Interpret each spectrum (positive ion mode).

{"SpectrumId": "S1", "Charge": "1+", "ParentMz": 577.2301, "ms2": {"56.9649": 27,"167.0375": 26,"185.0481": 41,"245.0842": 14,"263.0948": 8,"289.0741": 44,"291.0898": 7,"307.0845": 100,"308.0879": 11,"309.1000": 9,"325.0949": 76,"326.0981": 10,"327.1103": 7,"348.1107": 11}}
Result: Unassigned. Elutes at 181 s.

{"SpectrumId": "S2", "Charge": "1+", "ParentMz": 141.0907, "ms2": {"55.0544": [6, "C4H7+ loss of C4H6O2"],"67.0542": [22, "C5H7+ loss of C3H6O2"],"70.0650": 8,"81.0697": [22, "C6H9+ loss of C2H4O2"],"85.0646": [84, "C5H9O+ loss of C3H4O"],"95.0489": [10, "C6H7O+ loss of C2H6O"],"95.0853": [100, "C7H11+ loss of CH2O2"],"96.0886": 7,"97.0647": [6, "C6H9O+ loss of C2H4O"],"97.0757": 5,"113.0593": [5, "C6H9O2+ loss of C2H4"],"113.0958": [16, "C7H13O+ loss of CO"],"123.0801": [27, "C8H11O+ loss of H2O"],"141.0907": [30, "precursor"]}}
Result: Ion C8H13O2+, likely [M+H]+ of C8H12O2; structure open. Estimated probability 0.75. Elutes at 191 s.

{"SpectrumId": "S3", "Charge": "1+", "ParentMz": 430.2424, "ms2": {"81.0697": [8, "C6H9+"],"84.0806": [6, "C5H10N+"],"99.0438": [4, "C5H7O2+"],"102.0911": [8, "C5H12NO+"],"115.0387": [11, "C5H7O3+"],"123.1165": [27, "C9H15+"],"159.0648": [24, "C7H11O4+"],"176.0912": [5, "C7H14NO4+"],"216.1226": [100, "C10H18NO4+"],"217.1259": 7,"242.1381": 4,"430.2424": [34, "precursor"]}}
Result: Composition C21H36NO8+; not identified further. Estimated probability 0.99. Elutes at 203 s.

{"SpectrumId": "S4", "Charge": "1+", "ParentMz": 286.1641, "ms2": {"83.0489": [20, "C5H7O+"],"85.0645": [23, "C5H9O+"],"113.0593": [63, "C6H9O2+ loss of C8H15NO3"],"129.0695": [45, "C10H9+ loss of C4H15NO5"],"139.0385": [24, "C7H7O3+ loss of C7H17NO2"],"157.0643": [100, "C11H9O+ loss of C3H15NO4"],"173.0955": [21, "C12H13O+ loss of C2H11NO4"],"175.0749": [57, "C11H11O2+ loss of C3H13NO3"],"181.0854": [51, "C10H13O3+ loss of C4H11NO2"],"191.0697": [45, "C11H11O3+ loss of C3H13NO2"],"209.0802": [27, "C11H13O4+ loss of C3H11NO"],"215.1059": [20, "C14H15O2+ loss of H9NO3"],"245.1279": 25,"269.1011": 29}}
Result: Ion C14H24NO5+, likely [M+NH4]+ of C14H20O5; structure open. Estimated probability 0.94. Elutes at 179 s.

{"SpectrumId": "S5", "Charge": "1+", "ParentMz": 253.1790, "ms2": {"81.0697": [17, "C6H9+ loss of C9H16O3"],"107.0488": [10, "C7H7O+ loss of C8H18O2"],"111.0801": [22, "C7H11O+ loss of C8H14O2"],"121.1008": 9,"133.1008": [17, "C10H13+ loss of C5H12O3"],"147.1163": [10, "C11H15+ loss of C4H10O3"],"165.0905": [14, "C10H13O2+ loss of C5H12O"],"175.1113": [11, "C12H15O+ loss of C3H10O2"],"177.1269": [100, "C12H17O+ loss of C3H8O2"],"205.1581": [12, "C14H21O+ loss of CH4O2"],"211.0958": 25,"217.1579": [16, "C15H21O+ loss of 2 H2O"],"235.1686": [96, "C15H23O2+ loss of H2O"],"253.1806": [17, "precursor"]}}
Result: Ion C15H25O3+, likely [M+H]+ of C15H24O3; structure open. Estimated probability 0.96. Elutes at 198 s.

{"SpectrumId": "S6", "Charge": "1+", "ParentMz": 182.0807, "ms2": {"80.0493": [25, "C5H6N+ loss of C4H6O3"],"99.0438": 3,"113.9634": 8,"122.0597": [100, "C7H8NO+ loss of C2H4O2"],"123.0631": 4,"123.0800": 3,"131.9740": 4,"137.0958": 5,"140.0703": [12, "C7H10NO2+ loss of C2H2O"],"141.0543": [8, "C7H9O3+ loss of C2H3N"],"151.0750": 14,"164.0701": [7, "C9H10NO2+ loss of H2O"],"165.0905": 7,"182.0799": [6, "precursor"]}}
Result: Ion C9H12NO3+, likely [M+H]+ of C9H11NO3; structure open. Estimated probability 0.99. Elutes at 185 s.

{"SpectrumId": "S7", "Charge": "1+", "ParentMz": 303.0829, "ms2": {"113.0594": [16, "C6H9O2+ loss of C8H7NaO4"],"163.0361": [8, "C7H8NaO3+ loss of C7H8O3"],"205.0467": [65, "C9H10NaO4+ loss of C5H6O2"],"206.0542": [43, "C9H11NaO4+•"],"207.0579": 2,"286.1068": 7,"303.0830": [100, "precursor"]}}
Result: Ion C14H16NaO6+, likely [M+Na]+ of C14H16O6; structure open. Estimated probability 0.97. Elutes at 192 s.
Candidates for C14H16O6 [M+Na]+, with the chance of each: COc1cc(C(C)(O)C2OC(=O)C=C2C)oc(=O)c1C (in silico), p=14%; COC1=CC(=O)OC2(C)C1C1C(OC)=CC(=O)OC12C, p=4%; other, p=82%

{"SpectrumId": "S8", "Charge": "1+", "ParentMz": 251.0907, "ms2": {"151.0750": [4, "C9H11O2+ loss of C4H4O3"],"163.0747": 3,"177.0905": [20, "C11H13O2+ loss of C2H2O3"],"179.1061": 4,"189.0906": [5, "C12H13O2+ loss of CH2O3"],"191.0698": [12, "C11H11O3+ loss of C2H4O2"],"205.0854": [35, "C12H13O3+ loss of CH2O2"],"207.1010": [18, "C12H15O3+ loss of CO2"],"211.0960": 8,"221.0802": [40, "C12H13O4+ loss of CH2O"],"233.0802": [100, "C13H13O4+ loss of H2O"],"234.0836": 7,"251.0905": [26, "precursor"]}}
Result: Composition C13H15O5+; not identified further. Estimated probability 1.00. Elutes at 186 s.

{"SpectrumId": "S9", "Charge": "1+", "ParentMz": 263.0905, "ms2": {"128.0616": [29, "C10H8+•"],"131.0852": [29, "C10H11+ loss of C4H4O5"],"145.0644": [33, "C10H9O+ loss of C4H6O4"],"157.0644": [83, "C11H9O+ loss of C3H6O4"],"158.0723": [40, "C11H10O+•"],"159.0800": [41, "C11H11O+ loss of C3H4O4"],"160.0878": [100, "C11H12O+•"],"173.0956": [33, "C12H13O+ loss of C2H2O4"],"185.0592": [91, "C12H9O2+ loss of C2H6O3"],"189.0905": [32, "C12H13O2+ loss of C2H2O3"],"201.0904": [45, "C13H13O2+ loss of CH2O3"],"217.0852": [34, "C13H13O3+ loss of CH2O2"],"231.0645": [33, "C13H11O4+ loss of CH4O"],"263.0906": [72, "precursor"]}}
Result: Composition C14H15O5+; not identified further. Estimated probability 0.99. Elutes at 200 s.
Candidates for C14H14O5 [M+H]+, with the chance of each: COc1cc(C)c2c(c1)C1OC(=O)CC1(C)OC2=O, p=6%; COC(=O)C12CC(=O)OC1c1cc(OC)ccc1C2, p=5%; CC=C1C(=O)OC23C=CC4C(OC)=COC(OC12)C43 (in silico), p=5%; COC(=O)C1=CC2C=C(C)C1C1(CCC(=O)O1)C2=O, p=3%; other, p=81%

{"SpectrumId": "S10", "Charge": "1+", "ParentMz": 175.0748, "ms2": {"91.0539": [29, "C7H7+ loss of C4H4O2"],"105.0696": 4,"107.0488": 3,"115.0539": [5, "C9H7+ loss of C2H4O2"],"116.0618": 6,"119.0851": [5, "C9H11+ loss of C2O2"],"128.0616": 9,"129.0695": [100, "C10H9+ loss of CH2O2"],"130.0724": 7,"131.0851": [17, "C10H11+ loss of CO2"],"133.0644": [5, "C9H9O+ loss of C2H2O"],"147.0800": [9, "C10H11O+ loss of CO"],"157.0643": [30, "C11H9O+ loss of H2O"],"175.0747": [25, "precursor"]}}
Result: Composition C11H11O2+; not identified further. Estimated probability 1.00. Possibly an in-source product of S4. Elutes at 178 s.

{"SpectrumId": "S11", "Charge": "1+", "ParentMz": 269.1012, "ms2": {"81.0697": [6, "C6H9+ loss of C7H8O6"],"177.0906": [18, "C11H13O2+ loss of C2H4O4"],"189.0906": [5, "C12H13O2+ loss of CH4O4"],"191.0697": [9, "C11H11O3+ loss of C2H6O3"],"193.0855": [5, "C11H13O3+ loss of C2H4O3"],"205.0854": [30, "C12H13O3+ loss of CH2O2 + H2O"],"207.1011": [21, "C12H15O3+ loss of CH2O3"],"221.0803": [31, "C12H13O4+ loss of CH4O2"],"233.0803": [100, "C13H13O4+ loss of 2 H2O"],"233.1138": 7,"234.0836": 7,"251.0907": [16, "C13H15O5+ loss of H2O"],"251.1270": 6,"269.1002": [6, "precursor"]}}
Result: Ion C13H17O6+, likely [M+H]+ of C13H16O6; structure open. Estimated probability 0.96. Elutes at 197 s.

{"SpectrumId": "S12", "Charge": "1+", "ParentMz": 269.1378, "ms2": {"83.0489": [14, "C5H7O+ loss of C9H14O4"],"97.0646": [8, "C6H9O+ loss of C8H12O4"],"139.0386": [34, "C7H7O3+ loss of C7H14O2"],"177.0905": 4,"208.1090": 4,"209.1167": [100, "C12H17O3+ loss of C2H4O2"],"210.1200": 8,"221.0803": 3,"223.1317": 3,"233.0802": 7,"251.1271": [19, "C14H19O4+ loss of H2O"],"269.1357": [4, "precursor"]}}
Result: Composition C14H21O5+; not identified further. Estimated probability 1.00. Elutes at 202 s.

{"SpectrumId": "S13", "Charge": "1+", "ParentMz": 169.0855, "ms2": {"69.0334": [45, "C4H5O+ loss of C5H8O2"],"79.0540": [19, "C6H7+ loss of C3H6O3"],"81.0697": [27, "C6H9+ loss of C3H4O3"],"85.0282": [15, "C4H5O2+ loss of C5H8O"],"95.0853": [33, "C7H11+ loss of C2H2O3"],"109.0281": [27, "C6H5O2+ loss of C3H8O"],"109.0646": [31, "C7H9O+ loss of C2H4O2"],"123.0438": [31, "C7H7O2+ loss of C2H6O"],"123.0801": [65, "C8H11O+ loss of CH2O2"],"127.0386": [49, "C6H7O3+ loss of C3H6"],"127.0750": [51, "C7H11O2+ loss of C2H2O"],"151.0388": 15,"151.0749": [100, "C9H11O2+ loss of H2O"],"169.0860": [97, "precursor"]}}
Result: Composition C9H13O3+; not identified further. Estimated probability 1.00. Elutes at 199 s.

{"SpectrumId": "S14", "Charge": "1+", "ParentMz": 237.0753, "ms2": {"81.0697": [10, "C6H9+ loss of C6H4O5"],"93.0697": [10, "C7H9+ loss of C5H4O5"],"95.0853": 15,"119.0852": [8, "C9H11+ loss of C3H2O5"],"159.1164": 11,"163.0749": [21, "C10H11O2+ loss of C2H2O3"],"177.0541": [9, "C10H9O3+ loss of C2H4O2"],"191.0698": [52, "C11H11O3+ loss of CH2O2"],"193.0856": [15, "C11H13O3+ loss of CO2"],"195.1005": 12,"207.0647": [40, "C11H11O4+ loss of CH2O"],"219.0646": [100, "C12H11O4+ loss of H2O"],"219.1368": 12,"237.0750": [26, "precursor"]}}
Result: Composition C12H13O5+; not identified further. Estimated probability 1.00. Elutes at 190 s.

{"SpectrumId": "S15", "Charge": "1+", "ParentMz": 330.1899, "ms2": {"69.0698": [47, "C5H9+"],"88.0755": 60,"116.1067": 65,"123.1164": [26, "C9H15+"],"139.0388": [45, "C7H7O3+ loss of C9H21NO3"],"183.0648": [100, "C9H11O4+ loss of C7H17NO2"],"195.0648": 45,"197.0804": [38, "C10H13O4+ loss of C6H15NO2"],"206.1018": [37, "C8H16NO5+ loss of C8H12O"],"207.1012": 38,"225.1113": [54, "C12H17O4+ loss of C4H11NO2"],"285.1327": [83, "C14H21O6+ loss of C2H7N"],"289.1038": 66,"289.1400": 30}}
Result: Composition C16H28NO6+; not identified further. Estimated probability 1.00. Elutes at 198 s.

{"SpectrumId": "S16", "Charge": "1+", "ParentMz": 249.1113, "ms2": {"69.0698": [36, "C5H9+ loss of C9H8O4"],"97.0645": [7, "C6H9O+ loss of C8H8O3"],"107.0488": [100, "C7H7O+ loss of C7H10O3"],"135.0437": [32, "C8H7O2+ loss of C6H10O2"],"145.0645": [6, "C10H9O+ loss of C4H8O3"],"151.0385": [71, "C8H7O3+ loss of C6H10O"],"161.0955": [11, "C11H13O+ loss of C3H4O3"],"175.1111": [11, "C12H15O+ loss of C2H2O3"],"179.0334": [17, "C9H7O4+ loss of C5H10"],"189.0902": [11, "C12H13O2+ loss of C2H4O2"],"203.1058": [17, "C13H15O2+ loss of CH2O2"],"208.0937": 6,"231.1006": [46, "C14H15O3+ loss of H2O"],"249.1107": [40, "precursor"]}}
Result: Composition C14H17O4+; not identified further. Estimated probability 0.99. Elutes at 175 s.

{"SpectrumId": "S17", "Charge": "1+", "ParentMz": 299.1115, "ms2": {"151.0749": [22, "C9H11O2+ loss of C5H8O5"],"179.0698": [12, "C10H11O3+ loss of C4H8O4"],"183.0647": [45, "C9H11O4+ loss of C5H8O3"],"191.0698": [100, "C11H11O3+ loss of C3H8O4"],"193.0854": [20, "C11H13O3+ loss of C3H6O4"],"207.1011": [20, "C12H15O3+ loss of C2H4O4"],"217.0853": [25, "C13H13O3+ loss of CH6O4"],"221.0802": [16, "C12H13O4+ loss of C2H6O3"],"223.0599": [11, "C11H11O5+ loss of C3H8O2"],"235.0958": [66, "C13H15O4+ loss of CH2O2 + H2O"],"251.0543": [15, "C12H11O6+ loss of C2H8O"],"265.0698": [20, "C13H13O6+ loss of CH6O"],"281.1015": [30, "C14H17O6+ loss of H2O"],"283.0803": [30, "C13H15O7+ loss of CH4"]}}
Result: Composition C14H19O7+; not identified further. This ion alone may not settle the call. Estimated probability 0.93. Elutes at 191 s.

{"SpectrumId": "S18", "Charge": "1+", "ParentMz": 181.1219, "ms2": {"93.0696": [6, "C7H9+ loss of C4H8O2"],"107.0852": [8, "C8H11+ loss of C3H6O2"],"120.0441": 18,"121.0475": 3,"121.1008": 100,"122.0596": 6,"122.1040": 5,"135.1164": [12, "C10H15+ loss of CH2O2"],"163.1112": [6, "C11H15O+ loss of H2O"],"181.1214": [8, "precursor"]}}
Result: Composition C11H17O2+; not identified further. Estimated probability 0.99. Elutes at 189 s.

{"SpectrumId": "S19", "Charge": "1+", "ParentMz": 243.1221, "ms2": {"71.0490": [3, "C4H7O+ loss of C8H12O4"],"85.0646": [6, "C5H9O+ loss of C7H10O4"],"109.0645": [5, "C7H9O+ loss of C5H10O4"],"123.0801": [2, "C8H11O+ loss of C4H8O4"],"137.0594": [7, "C8H9O2+ loss of C4H10O3"],"139.0386": [3, "C7H7O3+ loss of C5H12O2"],"151.0748": [5, "C9H11O2+ loss of C3H8O3"],"153.0542": [6, "C8H9O3+ loss of C4H10O2"],"155.0699": [2, "C8H11O3+ loss of C4H8O2"],"179.0697": [12, "C10H11O3+ loss of C2H8O2"],"193.0855": [2, "C11H13O3+ loss of CH6O2"],"211.0959": [36, "C11H15O4+ loss of CH4O"],"212.0990": 2,"243.1220": [100, "precursor"]}}
Result: Ion C12H19O5+, likely [M+H]+ of C12H18O5; structure open. Estimated probability 0.98. Elutes at 191 s.

{"SpectrumId": "S20", "Charge": "1+", "ParentMz": 233.1167, "ms2": {"85.0645": [11, "C5H9O+ loss of C9H8O2"],"105.0696": [17, "C8H9+ loss of C6H8O3"],"131.0852": [32, "C10H11+ loss of C4H6O3"],"145.1008": [72, "C11H13+ loss of C3H4O3"],"147.0800": [100, "C10H11O+ loss of C4H6O2"],"163.1112": [9, "C11H15O+ loss of C3H2O2"],"171.0799": [18, "C12H11O+ loss of C2H6O2"],"173.0956": [87, "C12H13O+ loss of C2H4O2"],"175.0748": [48, "C11H11O2+ loss of C3H6O"],"175.1108": [12, "C12H15O+ loss of C2H2O2"],"187.1112": [24, "C13H15O+ loss of CH2O2"],"191.1061": [64, "C12H15O2+ loss of C2H2O"],"205.1217": [16, "C13H17O2+ loss of CO"],"233.1165": [77, "precursor"]}}
Result: Composition C14H17O3+; not identified further. Estimated probability 1.00. Elutes at 206 s.

{"SpectrumId": "S21", "Charge": "1+", "ParentMz": 235.1687, "ms2": {"81.0697": [9, "C6H9+ loss of C9H14O2"],"111.0802": [13, "C7H11O+ loss of C8H12O"],"119.0853": [9, "C9H11+ loss of C6H12O2"],"121.1009": 7,"133.1009": [10, "C10H13+ loss of C5H10O2"],"165.0907": [8, "C10H13O2+ loss of C5H10"],"175.1115": [8, "C12H15O+ loss of C3H8O"],"175.1477": [11, "C13H19+ loss of C2H4O2"],"177.1270": [42, "C12H17O+ loss of C3H6O"],"191.0698": 19,"193.0492": 18,"217.0853": 6,"217.1581": [11, "C15H21O+ loss of H2O"],"235.1687": [100, "precursor"]}}
Result: Composition C15H23O2+; not identified further. Estimated probability 1.00. Elutes at 204 s.

{"SpectrumId": "S22", "Charge": "1+", "ParentMz": 255.0857, "ms2": {"81.0697": [8, "C6H9+ loss of C6H6O6"],"99.0802": [8, "C6H11O+ loss of C6H4O5"],"125.0593": [8, "C7H9O2+ loss of C5H6O4"],"139.0386": [6, "C7H7O3+ loss of C5H8O3"],"143.0699": [6, "C7H11O3+ loss of C5H4O3"],"163.0748": [11, "C10H11O2+ loss of C2H4O4"],"191.0698": [31, "C11H11O3+ loss of CH2O2 + H2O"],"193.0854": [19, "C11H13O3+ loss of CH2O3"],"195.1011": 22,"207.0646": [33, "C11H11O4+ loss of CH4O2"],"209.0803": [13, "C11H13O4+ loss of CH2O2"],"219.0645": [100, "C12H11O4+ loss of 2 H2O"],"237.0751": [44, "C12H13O5+ loss of H2O"],"255.0858": [15, "precursor"]}}
Result: Ion C12H15O6+, likely [M+H]+ of C12H14O6; structure open. Estimated probability 0.87. Elutes at 190 s.

{"SpectrumId": "S23", "Charge": "1+", "ParentMz": 230.1382, "ms2": {"57.0337": [6, "C3H5O+ loss of C8H15NO3"],"67.0542": [22, "C5H7+ loss of C6H13NO4"],"81.0697": [6, "C6H9+ loss of C5H11NO4"],"109.1010": [38, "C8H13+ loss of C3H7NO4"],"110.1042": 6,"113.0594": [100, "C6H9O2+ loss of C5H11NO2"],"133.1009": [9, "C10H13+ loss of CH7NO4"],"144.0804": 20,"149.0957": [9, "C10H13O+ loss of CH7NO3"],"173.1170": [12, "C9H17O3+ loss of C2H3NO"],"177.0907": [10, "C11H13O2+ loss of 2 H2O + NH3"],"195.1011": [37, "C11H15O3+ loss of H2O + NH3"],"212.0705": 9,"213.1115": [19, "C11H17O4+ loss of NH3"]}}
Result: Composition C11H20NO4+; not identified further. Estimated probability 1.00. Elutes at 206 s.

{"SpectrumId": "S24", "Charge": "1+", "ParentMz": 255.1221, "ms2": {"69.0334": [6, "C4H5O+ loss of C9H14O4"],"81.0697": [9, "C6H9+ loss of C7H10O5"],"83.0489": [20, "C5H7O+ loss of C8H12O4"],"99.0801": [8, "C6H11O+ loss of C7H8O4"],"139.0386": [29, "C7H7O3+ loss of C6H12O2"],"181.0853": 4,"195.1010": [100, "C11H15O3+ loss of C2H4O2"],"196.1045": 6,"209.0803": [7, "C11H13O4+ loss of C2H6O"],"209.1164": [5, "C12H17O3+ loss of CH2O2"],"211.0958": [11, "C11H15O4+ loss of C2H4O"],"237.1115": [12, "C13H17O4+ loss of H2O"],"255.1211": [4, "precursor"]}}
Result: Ion C13H19O5+, likely [M+H]+ of C13H18O5; structure open. Estimated probability 0.95. Elutes at 186 s.

{"SpectrumId": "S25", "Charge": "1+", "ParentMz": 253.1427, "ms2": {"69.0698": [57, "C5H9+ loss of C9H12O4"],"73.0646": [7, "C4H9O+ loss of C10H12O3"],"91.0540": [5, "C7H7+ loss of C7H14O4"],"93.0696": [14, "C7H9+ loss of C7H12O4"],"95.0489": [9, "C6H7O+ loss of C8H14O3"],"95.0852": 4,"97.0645": [16, "C6H9O+ loss of C8H12O3"],"111.0437": [9, "C6H7O2+ loss of C8H14O2"],"113.0958": [7, "C7H13O+ loss of C7H8O3"],"115.0750": [100, "C6H11O2+ loss of C8H10O2"],"121.0644": [13, "C8H9O+ loss of C6H12O3"],"123.0437": [5, "C7H7O2+ loss of C7H14O2"],"139.0750": 4,"235.1319": [7, "C14H19O3+ loss of H2O"]}}
Result: Composition C14H21O4+; not identified further. Estimated probability 0.99. Elutes at 179 s.

{"SpectrumId": "S26", "Charge": "1+", "ParentMz": 245.1378, "ms2": {"55.0544": [17, "C4H7+ loss of C8H14O5"],"57.0336": [14, "C3H5O+ loss of C9H16O4"],"67.0542": [11, "C5H7+ loss of C7H14O5"],"69.0334": [16, "C4H5O+ loss of C8H16O4"],"83.0853": [24, "C6H11+ loss of C6H10O5"],"97.1010": [77, "C7H13+ loss of C5H8O5"],"107.0852": [21, "C8H11+ loss of C4H10O5"],"125.0958": [100, "C8H13O+ loss of C4H8O4"],"135.0802": [8, "C9H11O+ loss of C3H10O4"],"143.1063": 7,"171.1012": [14, "C9H15O3+ loss of C3H6O2"],"189.1116": [96, "C9H17O4+ loss of C3H4O"],"227.1270": 16,"245.1376": [79, "precursor"]}}
Result: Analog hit: Diethyl 2-methyl-3-oxosuccinate | CCOC(=O)C(=O)C(C)C(=O)OCC | [M+H]+ | delta +42.0470 | +C3H6. (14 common, 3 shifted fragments) That gives C12H20O5 ([M+H]+). The formula is firmer than the structure. Elutes at 196 s.

{"SpectrumId": "S27", "Charge": "1+", "ParentMz": 139.0751, "ms2": {"67.0542": [12, "C5H7+ loss of C3H4O2"],"81.0333": [51, "C5H5O+ loss of C3H6O"],"91.0540": [25, "C7H7+ loss of CH4O2"],"93.0697": [100, "C7H9+ loss of CH2O2"],"95.0489": [15, "C6H7O+ loss of C2H4O"],"95.0853": [12, "C7H11+ loss of CO2"],"97.0646": [18, "C6H9O+ loss of C2H2O"],"111.0802": [9, "C7H11O+ loss of CO"],"116.9656": 18,"120.0441": 64,"121.0282": 9,"121.0475": 17,"121.0645": [34, "C8H9O+ loss of H2O"],"139.0749": [25, "precursor"]}}
Result: Composition C8H11O2+; not identified further. Estimated probability 1.00. Elutes at 180 s.

{"SpectrumId": "S28", "Charge": "1+", "ParentMz": 296.1848, "ms2": {"59.0493": [76, "C3H7O+"],"67.0542": [39, "C5H7+"],"81.0697": [100, "C6H9+"],"83.0853": [42, "C6H11+"],"93.0698": [48, "C7H9+"],"95.0853": [60, "C7H11+"],"99.0802": [45, "C6H11O+ loss of C10H15NO3"],"102.0911": 79,"109.1010": [40, "C8H13+ loss of C8H13NO4"],"123.1165": [83, "C9H15+ loss of C7H11NO4"],"143.1063": [40, "C8H15O2+ loss of C8H11NO2"],"202.1074": [60, "C9H16NO4+ loss of C7H10"],"216.1225": [35, "C10H18NO4+ loss of C6H8"],"279.2313": 37}}
Result: Composition C16H26NO4+; not identified further. Estimated probability 0.99. Elutes at 195 s.

{"SpectrumId": "S29", "Charge": "1+", "ParentMz": 179.0810, "ms2": {"56.9649": 12,"58.0652": [10, "C3H8N+ loss of C6H3NO2"],"68.9970": [18, "C3HO2+ loss of C6H10N2"],"91.0539": [12, "C7H7+ loss of C2H4N2O2"],"105.0696": [11, "C8H9+ loss of CH2N2O2"],"119.0488": [24, "C8H7O+ loss of CH4N2O"],"120.0441": [27, "C7H6NO+ loss of C2H5NO"],"133.0643": 20,"135.0912": [15, "C8H11N2+ loss of CO2"],"137.0594": [19, "C8H9O2+ loss of CH2N2"],"150.0908": 11,"161.0589": 29,"161.0705": [47, "C9H9N2O+ loss of H2O"],"179.0812": [100, "precursor"]}}
Result: Composition C9H11N2O2+; not identified further. Estimated probability 1.00. Elutes at 177 s.

{"SpectrumId": "S30", "Charge": "1+", "ParentMz": 191.1063, "ms2": {"131.0853": 3,"135.0800": [82, "C9H11O+ loss of C3H4O"],"136.0834": 4,"139.9818": 4,"145.1008": [26, "C11H13+ loss of CH2O2"],"149.0957": [3, "C10H13O+ loss of C2H2O"],"155.0850": [5, "C12H11+ loss of 2 H2O"],"158.0722": 7,"163.0749": [6, "C10H11O2+ loss of C2H4"],"163.1112": [7, "C11H15O+ loss of CO"],"167.9765": 8,"173.0956": [50, "C12H13O+ loss of H2O"],"174.0544": 7,"191.1058": [100, "precursor"]}}
Result: Composition C12H15O2+; not identified further. Estimated probability 1.00. Elutes at 200 s.

{"SpectrumId": "S31", "Charge": "1+", "ParentMz": 285.1323, "ms2": {"74.0963": 32,"83.0489": [16, "C5H7O+"],"139.0387": [49, "C7H7O3+ loss of C7H14O3"],"139.0750": [17, "C8H11O2+ loss of C6H10O4"],"167.0699": [18, "C9H11O3+ loss of C5H10O3"],"169.0855": [27, "C9H13O3+ loss of C5H8O3"],"183.0647": [96, "C9H11O4+ loss of C5H10O2"],"195.0647": [33, "C10H11O4+ loss of C4H10O2"],"197.0803": [100, "C10H13O4+ loss of C4H8O2"],"207.1011": [38, "C12H15O3+ loss of C2H6O3"],"225.1115": [48, "C12H17O4+ loss of C2H4O2"],"237.1115": [39, "C13H17O4+ loss of CH4O2"],"267.1225": [17, "C14H19O5+ loss of H2O"],"285.1325": [39, "precursor"]}}
Result: Ion C14H21O6+, likely [M+H]+ of C14H20O6; structure open. Estimated probability 0.98. Elutes at 199 s.

{"SpectrumId": "S32", "Charge": "1+", "ParentMz": 235.1323, "ms2": {"69.0698": [100, "C5H9+ loss of C9H10O3"],"91.0540": [52, "C7H7+ loss of C7H12O3"],"93.0696": [30, "C7H9+ loss of C7H10O3"],"97.0646": [18, "C6H9O+ loss of C8H10O2"],"111.0437": [22, "C6H7O2+ loss of C8H12O"],"119.0488": [28, "C8H7O+ loss of C6H12O2"],"121.0645": [49, "C8H9O+ loss of C6H10O2"],"137.0594": [31, "C8H9O2+ loss of C6H10O"],"175.0747": [22, "C11H11O2+ loss of C3H8O"],"176.1428": 29,"189.0903": [29, "C12H13O2+ loss of C2H6O"],"191.0697": [60, "C11H11O3+ loss of C3H8"],"217.0849": 60,"235.1325": [37, "precursor"]}}
Result: Composition C14H19O3+; not identified further. Estimated probability 1.00. Elutes at 176 s.

{"SpectrumId": "S33", "Charge": "1+", "ParentMz": 416.2262, "ms2": {"58.0652": [12, "C3H8N+"],"81.0698": [15, "C6H9+"],"84.0806": [7, "C5H10N+"],"89.0593": [7, "C4H9O2+"],"99.0439": [6, "C5H7O2+"],"102.0910": [9, "C5H12NO+"],"115.0387": [10, "C5H7O3+"],"123.1165": [45, "C9H15+"],"145.0491": [21, "C6H9O4+"],"159.0648": [17, "C7H11O4+"],"202.1068": [100, "C9H16NO4+"],"203.1098": 6,"216.1225": [65, "C10H18NO4+"],"416.2266": [40, "precursor"]}}
Result: Ion C20H34NO8+, likely [M+H]+ of C20H33NO8; structure open. Estimated probability 0.95. Elutes at 175 s.

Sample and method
Source: Alternaria
Instrument: Q Exactive
Study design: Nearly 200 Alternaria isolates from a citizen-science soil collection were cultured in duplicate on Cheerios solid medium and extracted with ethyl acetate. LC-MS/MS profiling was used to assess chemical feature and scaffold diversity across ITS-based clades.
Extract: ethyl acetate
Time: 3 weeks
Material: fungal culture extract
Method: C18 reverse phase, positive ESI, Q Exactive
Data set: Chemical and Genetic Fungal Diversity
Keywords: LCMS, ALTERNARIA
Repository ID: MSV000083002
